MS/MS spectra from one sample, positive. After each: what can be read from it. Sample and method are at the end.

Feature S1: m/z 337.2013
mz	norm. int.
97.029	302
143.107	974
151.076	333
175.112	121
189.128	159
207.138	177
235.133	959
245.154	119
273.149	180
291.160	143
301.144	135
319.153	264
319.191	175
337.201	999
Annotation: The ion is C19H29O5+. Observed at 7.3 min.
Peak assignments: m/z 337.201 C19H29O5+ (precursor); m/z 319.191 C19H27O4+; m/z 291.160 C17H23O4+; m/z 273.149 C17H21O3+; m/z 245.154 C16H21O2+; m/z 235.133 C14H19O3+; m/z 207.138 C13H19O2+; m/z 189.128 C13H17O+; m/z 175.112 C12H15O+; m/z 151.076 C9H11O2+; m/z 143.107 C8H15O2+; m/z 97.029 C5H5O2+

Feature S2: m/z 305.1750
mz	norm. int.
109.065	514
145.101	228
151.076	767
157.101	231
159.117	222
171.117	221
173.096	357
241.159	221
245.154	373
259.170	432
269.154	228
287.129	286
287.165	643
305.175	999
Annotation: The ion is C18H25O4+. Observed at 7.3 min.
Peak assignments: m/z 305.175 C18H25O4+ (precursor); m/z 287.165 C18H23O3+; m/z 269.154 C18H21O2+; m/z 259.170 C17H23O2+; m/z 245.154 C16H21O2+; m/z 241.159 C17H21O+; m/z 173.096 C12H13O+; m/z 171.117 C13H15+; m/z 159.117 C12H15+; m/z 157.101 C12H13+; m/z 151.076 C9H11O2+; m/z 145.101 C11H13+; m/z 109.065 C7H9O+

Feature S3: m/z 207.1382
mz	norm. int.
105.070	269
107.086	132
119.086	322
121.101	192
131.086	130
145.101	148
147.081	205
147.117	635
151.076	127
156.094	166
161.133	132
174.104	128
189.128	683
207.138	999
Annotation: The ion is C13H19O2+. Observed at 7.3 min.
Peak assignments: m/z 207.138 C13H19O2+ (precursor); m/z 189.128 C13H17O+; m/z 174.104 C12H14O+•; m/z 161.133 C12H17+; m/z 156.094 C12H12+•; m/z 151.076 C9H11O2+; m/z 147.117 C11H15+; m/z 147.081 C10H11O+; m/z 145.101 C11H13+; m/z 131.086 C10H11+; m/z 121.101 C9H13+; m/z 119.086 C9H11+; m/z 107.086 C8H11+; m/z 105.070 C8H9+

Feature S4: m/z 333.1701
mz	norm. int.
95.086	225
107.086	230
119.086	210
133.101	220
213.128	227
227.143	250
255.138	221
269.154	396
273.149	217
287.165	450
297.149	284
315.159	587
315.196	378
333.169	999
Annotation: The ion is C19H25O5+. Observed at 7.3 min.
Peak assignments: m/z 333.169 C19H25O5+ (precursor); m/z 315.159 C19H23O4+; m/z 297.149 C19H21O3+; m/z 287.165 C18H23O3+; m/z 273.149 C17H21O3+; m/z 269.154 C18H21O2+; m/z 255.138 C17H19O2+; m/z 227.143 C16H19O+; m/z 213.128 C15H17O+; m/z 133.101 C10H13+; m/z 119.086 C9H11+; m/z 107.086 C8H11+; m/z 95.086 C7H11+

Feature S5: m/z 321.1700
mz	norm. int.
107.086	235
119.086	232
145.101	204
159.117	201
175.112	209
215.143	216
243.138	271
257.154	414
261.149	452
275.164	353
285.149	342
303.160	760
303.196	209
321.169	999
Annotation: Ion C18H25O5+, likely [M+H]+ of C18H24O5; structure open. Observed at 7.3 min.
Peak assignments: m/z 321.169 C18H25O5+ (precursor); m/z 303.160 C18H23O4+; m/z 285.149 C18H21O3+; m/z 275.164 C17H23O3+; m/z 261.149 C16H21O3+; m/z 257.154 C17H21O2+; m/z 243.138 C16H19O2+; m/z 215.143 C15H19O+; m/z 175.112 C12H15O+; m/z 159.117 C12H15+; m/z 145.101 C11H13+; m/z 119.086 C9H11+; m/z 107.086 C8H11+

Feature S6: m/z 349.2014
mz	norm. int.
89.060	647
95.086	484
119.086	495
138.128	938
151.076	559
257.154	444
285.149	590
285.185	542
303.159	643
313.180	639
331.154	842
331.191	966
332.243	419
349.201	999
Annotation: Ion C20H29O5+, likely [M+H]+ of C20H28O5; structure open. Observed at 7.3 min.
Peak assignments: m/z 349.201 C20H29O5+ (precursor); m/z 331.191 C20H27O4+; m/z 313.180 C20H25O3+; m/z 303.159 C18H23O4+; m/z 285.185 C19H25O2+; m/z 285.149 C18H21O3+; m/z 257.154 C17H21O2+; m/z 151.076 C9H11O2+; m/z 119.086 C9H11+; m/z 95.086 C7H11+

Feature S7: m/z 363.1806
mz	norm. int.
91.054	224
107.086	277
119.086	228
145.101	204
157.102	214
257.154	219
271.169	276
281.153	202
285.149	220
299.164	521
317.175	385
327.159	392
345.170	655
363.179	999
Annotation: Ion C20H27O6+, likely [M+H]+ of C20H26O6; structure open. Observed at 7.3 min.
Peak assignments: m/z 363.179 C20H27O6+ (precursor); m/z 345.170 C20H25O5+; m/z 327.159 C20H23O4+; m/z 317.175 C19H25O4+; m/z 299.164 C19H23O3+; m/z 285.149 C18H21O3+; m/z 281.153 C19H21O2+; m/z 271.169 C18H23O2+; m/z 257.154 C17H21O2+; m/z 157.102 C12H13+; m/z 145.101 C11H13+; m/z 119.086 C9H11+; m/z 107.086 C8H11+; m/z 91.054 C7H7+

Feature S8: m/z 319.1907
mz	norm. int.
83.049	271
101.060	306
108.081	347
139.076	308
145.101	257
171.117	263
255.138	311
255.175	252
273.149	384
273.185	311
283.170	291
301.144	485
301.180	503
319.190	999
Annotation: The ion is C19H27O4+. Observed at 7.3 min.
Peak assignments: m/z 319.190 C19H27O4+ (precursor); m/z 301.180 C19H25O3+; m/z 283.170 C19H23O2+; m/z 273.185 C18H25O2+; m/z 273.149 C17H21O3+; m/z 255.175 C18H23O+; m/z 255.138 C17H19O2+; m/z 171.117 C13H15+; m/z 145.101 C11H13+; m/z 139.076 C8H11O2+; m/z 101.060 C5H9O2+; m/z 83.049 C5H7O+

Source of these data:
Source given for the study: environmental samples
Acquired on: Q Exactive
Study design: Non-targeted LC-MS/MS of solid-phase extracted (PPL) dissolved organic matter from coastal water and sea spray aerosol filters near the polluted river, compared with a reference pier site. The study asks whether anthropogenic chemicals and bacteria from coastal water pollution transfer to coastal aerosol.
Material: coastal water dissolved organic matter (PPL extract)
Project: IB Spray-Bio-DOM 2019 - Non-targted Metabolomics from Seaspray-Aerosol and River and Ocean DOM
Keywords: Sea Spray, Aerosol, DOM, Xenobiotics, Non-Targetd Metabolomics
